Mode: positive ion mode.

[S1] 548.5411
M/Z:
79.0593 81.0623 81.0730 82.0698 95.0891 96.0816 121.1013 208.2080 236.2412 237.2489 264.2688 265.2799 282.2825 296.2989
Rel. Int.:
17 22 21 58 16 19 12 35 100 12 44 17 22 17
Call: Cer 36:1;O2, C36H71NO3, [M+H-H2O]+; ceramide by its class-specific fragments. Retention time: 419 s.
Assigned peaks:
m/z 96.0816 C6H10N+
m/z 121.1013 C9H13+
m/z 208.2080 C14H26N+
m/z 264.2688 C18H34N+

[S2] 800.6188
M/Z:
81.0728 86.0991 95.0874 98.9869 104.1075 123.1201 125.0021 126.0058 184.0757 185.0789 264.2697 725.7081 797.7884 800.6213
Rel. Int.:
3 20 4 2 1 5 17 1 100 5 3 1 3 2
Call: The ion is best explained as C45H87NO8P+. Retention time: 424 s.
Assigned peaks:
m/z 184.0757 C12H10NO+

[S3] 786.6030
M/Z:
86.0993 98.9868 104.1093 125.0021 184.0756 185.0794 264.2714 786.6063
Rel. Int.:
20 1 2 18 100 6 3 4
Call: [M+H]+ of PC 36:2, C44H84NO8P (rule-based lipid annotation). Retention time: 425 s.
Assigned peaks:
m/z 184.0756 C12H10NO+
m/z 786.6063 C44H85NO8P+ precursor

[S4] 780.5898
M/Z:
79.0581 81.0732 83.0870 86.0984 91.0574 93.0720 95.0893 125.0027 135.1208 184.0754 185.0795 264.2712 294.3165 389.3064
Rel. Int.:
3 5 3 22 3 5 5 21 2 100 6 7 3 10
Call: Ion formula probably C45H83NO7P+. Likely class: Glycerophospholipids. Retention time: 425 s.
Assigned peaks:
m/z 184.0754 C12H10NO+
m/z 264.2712 C18H34N+
m/z 389.3064 C25H41O3+

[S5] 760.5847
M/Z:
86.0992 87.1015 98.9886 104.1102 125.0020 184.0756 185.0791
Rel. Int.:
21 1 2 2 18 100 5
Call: [M+H]+ of PC 34:1, C42H82NO8P (rule-based lipid annotation). Retention time: 435 s.
Assigned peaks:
m/z 184.0756 C12H10NO+

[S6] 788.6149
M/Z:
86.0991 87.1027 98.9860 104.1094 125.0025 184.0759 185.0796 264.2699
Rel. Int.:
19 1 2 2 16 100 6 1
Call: Lipid PC 36:1 (C44H86NO8P, [M+H]+); chains and positions are not fixed. Retention time: 438 s.
Assigned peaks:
m/z 184.0759 C12H10NO+

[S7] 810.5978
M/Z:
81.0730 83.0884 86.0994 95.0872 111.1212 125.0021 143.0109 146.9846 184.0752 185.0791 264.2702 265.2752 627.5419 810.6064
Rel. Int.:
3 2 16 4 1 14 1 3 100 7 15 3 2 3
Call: C46H85NO8P+; most likely C46H84NO8P as [M+H]+. No structure assigned. Retention time: 447 s.
Assigned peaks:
m/z 95.0872 C7H11+
m/z 264.2702 C18H34N+
m/z 810.6064 C46H85NO8P+ precursor

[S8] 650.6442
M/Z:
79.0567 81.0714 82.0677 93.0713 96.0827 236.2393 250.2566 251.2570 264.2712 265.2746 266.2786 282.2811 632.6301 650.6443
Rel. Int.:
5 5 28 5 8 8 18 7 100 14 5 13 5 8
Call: ceramide; Cer 18:1;O2/24:0; C42H83NO3; [M+H]+. Retention time: 448 s.
Assigned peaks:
m/z 81.0714 C6H9+
m/z 93.0713 C7H9+
m/z 236.2393 C16H30N+
m/z 264.2712 C18H34N+
m/z 282.2811 C18H36NO+
m/z 632.6301 C42H82NO2+ (loss of H2O)
m/z 650.6443 C42H84NO3+ precursor

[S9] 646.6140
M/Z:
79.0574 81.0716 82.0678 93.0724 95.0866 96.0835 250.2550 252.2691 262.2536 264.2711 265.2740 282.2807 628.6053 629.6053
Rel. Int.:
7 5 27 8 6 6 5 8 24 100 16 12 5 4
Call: Cer 18:1;O2/24:2, C42H79NO3, [M+H]+; ceramide by its class-specific fragments. Retention time: 455 s.
Assigned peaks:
m/z 95.0866 C7H11+
m/z 250.2550 C17H32N+
m/z 252.2691 C17H34N+
m/z 262.2536 C18H32N+
m/z 264.2711 C18H34N+
m/z 282.2807 C18H36NO+
m/z 628.6053 C42H78NO2+ (loss of H2O)

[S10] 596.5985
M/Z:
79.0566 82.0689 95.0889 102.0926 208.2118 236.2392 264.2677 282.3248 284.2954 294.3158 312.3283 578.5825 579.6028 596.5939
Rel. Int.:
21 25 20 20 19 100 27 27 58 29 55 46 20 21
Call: Lipid Cer 38:0;O2 (C38H77NO3, [M+H]+); chains and positions are not fixed. Retention time: 457 s.
Assigned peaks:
m/z 102.0926 C5H12NO+
m/z 236.2392 C16H30N+
m/z 264.2677 C18H34N+
m/z 284.2954 C18H38NO+
m/z 294.3158 C20H40N+
m/z 312.3283 C20H42NO+
m/z 596.5939 C38H78NO3+ precursor

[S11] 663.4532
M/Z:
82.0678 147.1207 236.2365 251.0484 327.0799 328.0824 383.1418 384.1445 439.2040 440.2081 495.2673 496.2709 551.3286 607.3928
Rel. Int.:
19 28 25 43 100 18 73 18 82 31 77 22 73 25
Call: Level 3: C42H63O4P | [M+H]+ | Tris(2,4-di-tert-butylphenyl)phosphate or isomer | CC(C)(C)c1ccc(OP(=O)(Oc2ccc(C(C)(C)C)cc2C(C)(C)C)Oc2ccc(C(C)(C)C)cc2C(C)(C)C)c(C(C)(C)C)c1. (Organic acids and derivatives / Organic phosphoric acids and derivatives). Retention time: 460 s.
Assigned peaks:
m/z 383.1418 C22H24O4P+
m/z 439.2040 C26H32O4P+
m/z 495.2673 C30H40O4P+ (loss of C12H24)
m/z 551.3286 C34H48O4P+ (loss of C8H16)
m/z 607.3928 C38H56O4P+ (loss of C4H8)

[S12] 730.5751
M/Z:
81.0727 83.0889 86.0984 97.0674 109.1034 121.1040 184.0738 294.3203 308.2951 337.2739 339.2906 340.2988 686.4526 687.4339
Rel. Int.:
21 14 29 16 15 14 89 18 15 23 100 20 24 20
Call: Ion formula C41H81NO7P+; adduct and structure open. Retention time: 473 s.
Assigned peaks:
m/z 184.0738 C5H15NO4P+
m/z 308.2951 C20H38NO+
m/z 337.2739 C21H37O3+
m/z 339.2906 C21H39O3+
m/z 340.2988 C24H38N+

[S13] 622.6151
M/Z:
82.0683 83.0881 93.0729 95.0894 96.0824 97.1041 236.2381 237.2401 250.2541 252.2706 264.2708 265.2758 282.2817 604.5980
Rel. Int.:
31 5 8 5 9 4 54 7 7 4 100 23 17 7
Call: Cer 40:1;O2, C40H79NO3, [M+H]+; ceramide by its class-specific fragments. Retention time: 475 s.
Assigned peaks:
m/z 96.0824 C6H10N+
m/z 236.2381 C16H30N+
m/z 250.2541 C17H32N+
m/z 252.2706 C17H34N+
m/z 264.2708 C18H34N+
m/z 282.2817 C18H36NO+

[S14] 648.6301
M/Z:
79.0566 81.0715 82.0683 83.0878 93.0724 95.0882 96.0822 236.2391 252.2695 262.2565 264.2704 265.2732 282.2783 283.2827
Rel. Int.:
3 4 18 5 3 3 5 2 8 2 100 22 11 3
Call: Cer 18:1;O2/24:1, C42H81NO3, [M+H]+; ceramide by its class-specific fragments. Double-bond positions are not determined. Retention time: 479 s.
Assigned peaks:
m/z 96.0822 C6H10N+
m/z 252.2695 C17H34N+
m/z 264.2704 C18H34N+
m/z 282.2783 C18H36NO+

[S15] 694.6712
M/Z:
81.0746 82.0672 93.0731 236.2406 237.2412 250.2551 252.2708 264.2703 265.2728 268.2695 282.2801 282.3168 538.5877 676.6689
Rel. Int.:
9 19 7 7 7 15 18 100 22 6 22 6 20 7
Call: C44H88NO4+; most likely C44H87NO4 as [M+H]+. No structure assigned. Likely class: Sphingolipids. Retention time: 485 s.
Assigned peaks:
m/z 250.2551 C17H32N+
m/z 252.2708 C17H34N+
m/z 264.2703 C18H34N+
m/z 282.2801 C18H36NO+
m/z 282.3168 C19H40N+

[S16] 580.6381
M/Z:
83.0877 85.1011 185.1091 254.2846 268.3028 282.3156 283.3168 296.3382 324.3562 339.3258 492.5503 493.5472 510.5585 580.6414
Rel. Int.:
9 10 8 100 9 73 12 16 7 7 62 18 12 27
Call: Ion formula C39H82NO+; adduct and structure open. Likely class: Organonitrogen compounds. Retention time: 529 s.
Assigned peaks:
m/z 85.1011 C6H13+
m/z 254.2846 C17H36N+
m/z 268.3028 C18H38N+
m/z 282.3156 C19H40N+
m/z 492.5503 C34H70N+ (loss of C5H12O)
m/z 510.5585 C34H72NO+ (loss of C5H10)
m/z 580.6414 C39H82NO+ precursor

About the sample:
Instrument: maXis
Run details: run type: pooled QC
Data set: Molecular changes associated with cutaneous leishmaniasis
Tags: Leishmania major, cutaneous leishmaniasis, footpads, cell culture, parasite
